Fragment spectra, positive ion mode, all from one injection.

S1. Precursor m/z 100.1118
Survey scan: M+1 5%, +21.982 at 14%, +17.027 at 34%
100.112: 100 "C6H14N+ precursor", 83.086: 16 "C6H11+ (NH3 lost)", 55.054: 29 "C4H7+ (C2H7N lost)", 48.965: 11
Best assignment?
Ion formula C6H14N+; adduct and structure open. (p = 1.00). tR 8.1 min. Energy setting: 50.

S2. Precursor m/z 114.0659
114.066: 79 "C4H8N3O+ precursor", 72.081: 33, 61.080: 15, 44.049: 100 "C2H6N+ (C2H2N2O lost)", 43.018: 19 "C2H3O+ (C2H5N3 lost)"
What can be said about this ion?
Ion formula C4H8N3O+; adduct and structure open. (p = 0.93). tR 8.1 min. Energy setting: 50.

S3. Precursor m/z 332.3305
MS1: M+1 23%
332.331: 91 "C23H42N+ precursor", 240.268: 26 "C16H34N+ (C7H8 lost)", 91.054: 100 "C7H7+", 58.065: 43 "C3H8N+"
Which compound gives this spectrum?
Ion formula C23H42N+; adduct and structure open. Class: Benzene and substituted derivatives. (p = 1.00). tR 8.2 min. Energy setting: 50.

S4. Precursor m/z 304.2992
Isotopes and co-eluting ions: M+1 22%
304.300: 82 "C21H38N+ precursor", 212.237: 25 "C14H30N+ (C7H8 lost)", 91.054: 100 "C7H7+", 58.065: 39 "C3H8N+", 51.894: 3
Identity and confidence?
Benzododecinium, CCCCCCCCCCCC[N+](C)(C)Cc1ccccc1 or a close isomer (C21H38N, [M]+). Class: Benzene and substituted derivatives. (p = 0.97). tR 8.2 min. Energy setting: 50.
Possible structures for C21H38N [M]+ (probability): Benzododecinium, CCCCCCCCCCCC[N+](C)(C)Cc1ccccc1: 0.97; other: 0.03

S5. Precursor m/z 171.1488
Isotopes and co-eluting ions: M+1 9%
171.150: 37 "C9H19N2O+ precursor", 95.021: 32, 89.071: 66 "C3H9N2O+ (C6H10 lost)", 83.086: 48 "C6H11+ from *C1CCCCC1", 72.044: 100 "C3H6NO+ (C6H13N lost)", 55.054: 40 "C4H7+", 46.065: 97 "C2H8N+", 40.928: 29
Identity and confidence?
3-Cyclohexyl-1,1-dimethylurea, CN(C)C(=O)NC1CCCCC1; C9H18N2O, [M+H]+. No standard was run. Class: Organic carbonic acids and derivatives. (p = 0.91). tR 8.2 min. Energy setting: 50.
Possible structures for C9H18N2O [M+H]+ (probability): 3-Cyclohexyl-1,1-dimethylurea, CN(C)C(=O)NC1CCCCC1: 0.91; other: 0.09

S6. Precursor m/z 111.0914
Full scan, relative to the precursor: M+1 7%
111.091: 100 "C6H11N2+ precursor", 70.065: 19 "C4H8N+ (C2H3N lost)", 59.904: 1, 43.054: 1 "C3H7+ (C3H4N2 lost)", 42.034: 1 "C2H4N+ (C4H7N lost)"
Which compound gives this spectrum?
Ion formula C6H11N2+; adduct and structure open. (p = 0.99). tR 8.2 min. Energy setting: 50.

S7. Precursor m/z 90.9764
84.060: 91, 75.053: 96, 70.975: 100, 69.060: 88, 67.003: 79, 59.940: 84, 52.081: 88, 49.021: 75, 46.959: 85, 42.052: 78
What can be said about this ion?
No confident match or formula. tR 8.2 min. Energy setting: 50.

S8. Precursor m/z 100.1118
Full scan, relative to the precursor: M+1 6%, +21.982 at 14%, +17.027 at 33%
100.112: 100 "C6H14N+ precursor", 83.086: 19 "C6H11+ (NH3 lost)", 82.048: 11, 55.054: 35 "C4H7+ (C2H7N lost)"
Best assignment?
Ion formula C6H14N+; adduct and structure open. (p = 1.00). tR 8.2 min. Energy setting: 50.

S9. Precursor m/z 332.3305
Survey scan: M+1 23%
332.331: 84 "C23H42N+ precursor", 240.268: 26 "C16H34N+ (C7H8 lost)", 91.054: 100 "C7H7+", 58.065: 37 "C3H8N+"
Which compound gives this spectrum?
Benzyl-dimethyl-tetradecylammonium, CCCCCCCCCCCCCC[N+](C)(C)Cc1ccccc1 or a close isomer (C23H42N, [M]+). Class: Benzene and substituted derivatives. (p = 0.97). tR 8.2 min. Energy setting: 50.
Possible structures for C23H42N [M]+ (probability): Benzyl-dimethyl-tetradecylammonium, CCCCCCCCCCCCCC[N+](C)(C)Cc1ccccc1: 0.97; other: 0.03

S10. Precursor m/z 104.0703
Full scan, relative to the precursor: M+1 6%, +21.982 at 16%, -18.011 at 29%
69.032: 41, 58.065: 100 "C3H8N+ (CH2O2 lost)", 50.043: 37, 44.050: 55 "C2H6N+ (C2H4O2 lost)"
Annotation?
Ion C4H10NO2+, likely [M+H]+ of C4H9NO2; structure open. (p = 0.91). tR 8.2 min. Energy setting: 50.
Possible structures for C4H9NO2 [M+H]+ (probability): 2-aminobutyric acid, CCC(N)C(=O)O: 0.10; Dimethylglycine, CN(C)CC(=O)O: 0.06; other: 0.84

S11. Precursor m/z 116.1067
73.084: 14, 72.081: 57 "C4H10N+ (C2H4O lost)", 70.065: 100 "C4H8N+ (C2H6O lost)", 55.062: 10, 43.069: 13
Identity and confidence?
Ion formula C6H14NO+; adduct and structure open. (p = 1.00). tR 8.3 min. Energy setting: 50.

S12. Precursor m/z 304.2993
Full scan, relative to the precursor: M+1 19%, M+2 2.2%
304.300: 74 "C21H38N+ precursor", 275.176: 3, 212.236: 21 "C14H30N+ (C7H8 lost)", 92.061: 3, 91.054: 100 "C7H7+", 58.065: 36 "C3H8N+", 50.905: 3
What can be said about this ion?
Benzododecinium, CCCCCCCCCCCC[N+](C)(C)Cc1ccccc1 or a close isomer (C21H38N, [M]+). Class: Benzene and substituted derivatives. (p = 0.97). tR 8.3 min. Energy setting: 50.
Possible structures for C21H38N [M]+ (probability): Benzododecinium, CCCCCCCCCCCC[N+](C)(C)Cc1ccccc1: 0.97; other: 0.03

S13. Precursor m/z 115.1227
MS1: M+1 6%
115.123: 7 "C6H15N2+ precursor", 91.066: 4, 87.092: 4 "C4H11N2+ (C2H4 lost)", 72.081: 100 "C4H10N+ (C2H5N lost)", 55.054: 16 "C4H7+ (C2H8N2 lost)", 50.904: 4, 44.049: 4 "C2H6N+ (C4H9N lost)"
What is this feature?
Ion C6H15N2+, likely [M+H]+ of C6H14N2; structure open. (p = 0.74). tR 8.3 min. Energy setting: 50.
Possible structures for C6H14N2 [M+H]+ (probability): 2,4,5-trimethylimidazolidine, CC1NC(C)C(C)N1: 0.05; 2-methyl-1,3-diazepane, CC1NCCCCN1: 0.04; N'-ethenylbutane-1,4-diamine, C=CNCCCCN: 0.04; 2-(aziridin-1-yl)-2-methylpropan-1-amine, CC(C)(CN)N1CC1: 0.03; other: 0.84

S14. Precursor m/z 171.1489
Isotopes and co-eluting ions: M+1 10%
171.150: 57 "C9H19N2O+ precursor", 117.071: 25, 89.071: 66 "C3H9N2O+ (C6H10 lost)", 72.044: 67 "C3H6NO+ (C6H13N lost)", 55.054: 36 "C4H7+", 46.065: 100 "C2H8N+"
Annotation?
Ion C9H19N2O+, likely [M+H]+ of C9H18N2O; structure open. Class: Organic carbonic acids and derivatives. (p = 0.99). tR 8.3 min. Energy setting: 50.
Possible structures for C9H18N2O [M+H]+ (probability): 3-Cyclohexyl-1,1-dimethylurea, CN(C)C(=O)NC1CCCCC1: 0.31; other: 0.69

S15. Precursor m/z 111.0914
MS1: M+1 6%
111.092: 100 "C6H11N2+ precursor", 70.065: 19 "C4H8N+ (C2H3N lost)", 61.980: 1, 42.034: 1 "C2H4N+ (C4H7N lost)"
Best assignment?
Ion formula C6H11N2+; adduct and structure open. (p = 0.99). tR 8.3 min. Energy setting: 50.

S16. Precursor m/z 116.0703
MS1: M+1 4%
116.071: 29 "C5H10NO2+ precursor", 99.108: 9, 72.081: 40 "C4H10N+ (CO2 lost)", 70.065: 100 "C4H8N+ (CH2O2 lost)"
What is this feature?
Ion formula C5H10NO2+; adduct and structure open. Class: Carboxylic acids and derivatives. (p = 1.00). tR 8.3 min. Energy setting: 50.
Possible structures for C5H9NO2 [M+H]+ (probability): Proline, O=C(O)C1CCCN1: 0.26; 3-amino-4,4-dimethyloxetan-2-one, CC1(C)OC(=O)C1N: 0.04; other: 0.70

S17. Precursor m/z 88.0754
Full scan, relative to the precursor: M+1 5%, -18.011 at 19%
88.076: 100 "C4H10NO+ precursor", 76.912: 7, 70.065: 57 "C4H8N+ (H2O lost)", 43.018: 21 "C2H3O+ (C2H7N lost)"
Best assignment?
Ion formula C4H10NO+; adduct and structure open. (p = 1.00). tR 8.3 min. Energy setting: 50.

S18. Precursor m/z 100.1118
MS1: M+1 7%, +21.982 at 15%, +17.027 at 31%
100.112: 100 "C6H14N+ precursor", 83.086: 27 "C6H11+ (NH3 lost)", 66.950: 9, 55.054: 28 "C4H7+ (C2H7N lost)"
Which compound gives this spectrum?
Ion formula C6H14N+; adduct and structure open. (p = 1.00). tR 8.3 min. Energy setting: 50.

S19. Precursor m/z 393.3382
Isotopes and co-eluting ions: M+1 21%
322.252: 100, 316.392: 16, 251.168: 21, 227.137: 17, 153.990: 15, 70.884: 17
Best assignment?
Unknown. tR 8.3 min. Energy setting: 50.

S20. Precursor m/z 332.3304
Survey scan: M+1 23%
332.331: 80 "C23H42N+ precursor", 240.268: 23 "C16H34N+ (C7H8 lost)", 91.054: 100 "C7H7+", 58.065: 38 "C3H8N+"
Annotation?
Ion formula C23H42N+; adduct and structure open. Class: Benzene and substituted derivatives. (p = 1.00). tR 8.3 min. Energy setting: 50.

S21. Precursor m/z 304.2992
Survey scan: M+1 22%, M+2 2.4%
304.299: 71 "C21H38N+ precursor", 212.237: 25 "C14H30N+ (C7H8 lost)", 91.054: 100 "C7H7+", 62.046: 3, 58.065: 37 "C3H8N+"
What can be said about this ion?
Benzododecinium, CCCCCCCCCCCC[N+](C)(C)Cc1ccccc1 or a close isomer (C21H38N, [M]+). Class: Benzene and substituted derivatives. (p = 0.97). tR 8.3 min. Energy setting: 50.
Possible structures for C21H38N [M]+ (probability): Benzododecinium, CCCCCCCCCCCC[N+](C)(C)Cc1ccccc1: 0.97; other: 0.03

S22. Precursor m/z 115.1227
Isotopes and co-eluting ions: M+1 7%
115.123: 8 "C6H15N2+ precursor", 98.096: 6 "C6H12N+ (NH3 lost)", 98.063: 3, 87.092: 5 "C4H11N2+ (C2H4 lost)", 72.081: 100 "C4H10N+ (C2H5N lost)", 55.054: 28 "C4H7+ (C2H8N2 lost)"
Identity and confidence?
Ion C6H15N2+, likely [M+H]+ of C6H14N2; structure open. (p = 0.74). tR 8.3 min. Energy setting: 50.
Possible structures for C6H14N2 [M+H]+ (probability): 2,4,5-trimethylimidazolidine, CC1NC(C)C(C)N1: 0.05; 2-methyl-1,3-diazepane, CC1NCCCCN1: 0.04; N'-ethenylbutane-1,4-diamine, C=CNCCCCN: 0.04; 2-(aziridin-1-yl)-2-methylpropan-1-amine, CC(C)(CN)N1CC1: 0.03; other: 0.84

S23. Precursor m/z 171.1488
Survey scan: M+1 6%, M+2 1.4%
171.150: 39 "C9H19N2O+ precursor", 160.033: 26, 89.071: 60 "C3H9N2O+ (C6H10 lost)", 83.085: 29 "C6H11+ from *C1CCCCC1", 72.044: 90 "C3H6NO+ (C6H13N lost)", 46.065: 100 "C2H8N+"
Best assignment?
3-Cyclohexyl-1,1-dimethylurea, CN(C)C(=O)NC1CCCCC1; C9H18N2O, [M+H]+. No standard was run. Class: Organic carbonic acids and derivatives. (p = 0.91). tR 8.3 min. Energy setting: 50.
Possible structures for C9H18N2O [M+H]+ (probability): 3-Cyclohexyl-1,1-dimethylurea, CN(C)C(=O)NC1CCCCC1: 0.91; other: 0.09

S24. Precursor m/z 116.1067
116.107: 15 "C6H14NO+ precursor", 73.084: 20, 72.081: 66 "C4H10N+ (C2H4O lost)", 70.065: 100 "C4H8N+ (C2H6O lost)"
What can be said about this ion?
Ion formula C6H14NO+; adduct and structure open. (p = 1.00). tR 8.4 min. Energy setting: 50.

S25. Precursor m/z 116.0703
116.071: 26 "C5H10NO2+ precursor", 73.084: 11, 72.081: 43 "C4H10N+ (CO2 lost)", 70.065: 100 "C4H8N+ pyrrolinium (proline/pyrrolidine immonium)", 44.050: 8 "C2H6N+ (C3H4O2 lost)"
Annotation?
Proline, O=C(O)C1CCCN1; C5H9NO2, [M+H]+. No standard was run. Class: Carboxylic acids and derivatives. (p = 0.95). tR 8.4 min. Energy setting: 50.
Possible structures for C5H9NO2 [M+H]+ (probability): Proline, O=C(O)C1CCCN1: 0.95; other: 0.05

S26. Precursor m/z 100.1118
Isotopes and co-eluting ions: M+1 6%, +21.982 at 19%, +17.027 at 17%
100.112: 100 "C6H14N+ precursor", 83.085: 16 "C6H11+ (NH3 lost)", 55.054: 25 "C4H7+ (C2H7N lost)"
What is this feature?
Ion formula C6H14N+; adduct and structure open. (p = 1.00). tR 8.4 min. Energy setting: 50.

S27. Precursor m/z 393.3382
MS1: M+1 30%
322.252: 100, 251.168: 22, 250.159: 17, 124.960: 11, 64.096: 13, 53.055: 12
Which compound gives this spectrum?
Unassigned. tR 8.4 min. Energy setting: 50.

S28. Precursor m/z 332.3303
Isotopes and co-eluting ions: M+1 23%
332.331: 85 "C23H42N+ precursor", 240.268: 30 "C16H34N+ (C7H8 lost)", 91.054: 100 "C7H7+", 58.065: 40 "C3H8N+"
Best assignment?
Ion formula C23H42N+; adduct and structure open. Class: Benzene and substituted derivatives. (p = 1.00). tR 8.4 min. Energy setting: 50.

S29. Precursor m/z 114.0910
114.092: 75 "C6H12NO+ precursor", 72.081: 52 "C4H10N+ (C2H2O lost)", 44.049: 100 "C2H6N+ (C4H6O lost)"
What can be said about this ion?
Ion formula C6H12NO+; adduct and structure open. (p = 0.96). tR 8.4 min. Energy setting: 50.

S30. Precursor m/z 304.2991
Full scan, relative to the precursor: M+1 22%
304.300: 75 "C21H38N+ precursor", 212.237: 21 "C14H30N+ (C7H8 lost)", 91.054: 100 "C7H7+", 58.065: 32 "C3H8N+"
Identity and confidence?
Benzododecinium, CCCCCCCCCCCC[N+](C)(C)Cc1ccccc1 or a close isomer (C21H38N, [M]+). Class: Benzene and substituted derivatives. (p = 0.97). tR 8.4 min. Energy setting: 50.
Possible structures for C21H38N [M]+ (probability): Benzododecinium, CCCCCCCCCCCC[N+](C)(C)Cc1ccccc1: 0.97; other: 0.03

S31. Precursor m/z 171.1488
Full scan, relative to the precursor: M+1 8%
171.149: 66 "C9H19N2O+ precursor", 89.071: 46 "C3H9N2O+ (C6H10 lost)", 72.044: 100 "C3H6NO+ (C6H13N lost)", 58.026: 31, 57.070: 33 "C4H9+", 55.054: 44 "C4H7+", 46.065: 94 "C2H8N+"
Best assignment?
Ion C9H19N2O+, likely [M+H]+ of C9H18N2O; structure open. Class: Organic carbonic acids and derivatives. (p = 0.97). tR 8.4 min. Energy setting: 50.
Possible structures for C9H18N2O [M+H]+ (probability): 3-Cyclohexyl-1,1-dimethylurea, CN(C)C(=O)NC1CCCCC1: 0.30; other: 0.70

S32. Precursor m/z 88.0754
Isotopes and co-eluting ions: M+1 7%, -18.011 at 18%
88.076: 100 "C4H10NO+ precursor", 71.049: 11 "C4H7O+ (NH3 lost)", 70.065: 50 "C4H8N+ (H2O lost)", 66.007: 7, 43.018: 23 "C2H3O+ (C2H7N lost)"
Identity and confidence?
Ion C4H10NO+, likely [M+H]+ of C4H9NO; structure open. (p = 0.95). tR 8.5 min. Energy setting: 50.
Possible structures for C4H9NO [M+H]+ (probability): 3-aminobutan-2-one, CC(=O)C(C)N: 0.23; 4-iminobutan-2-ol, CC(O)CC=N: 0.03; other: 0.74

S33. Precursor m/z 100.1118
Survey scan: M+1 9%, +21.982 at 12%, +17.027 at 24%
100.112: 100 "C6H14N+ precursor", 97.064: 7, 83.085: 16 "C6H11+ (NH3 lost)", 55.054: 22 "C4H7+ (C2H7N lost)"
Annotation?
Ion formula C6H14N+; adduct and structure open. (p = 1.00). tR 8.5 min. Energy setting: 50.

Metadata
Instrument: Thermo Orbitrap Exploris 240
Run type: blank
Study: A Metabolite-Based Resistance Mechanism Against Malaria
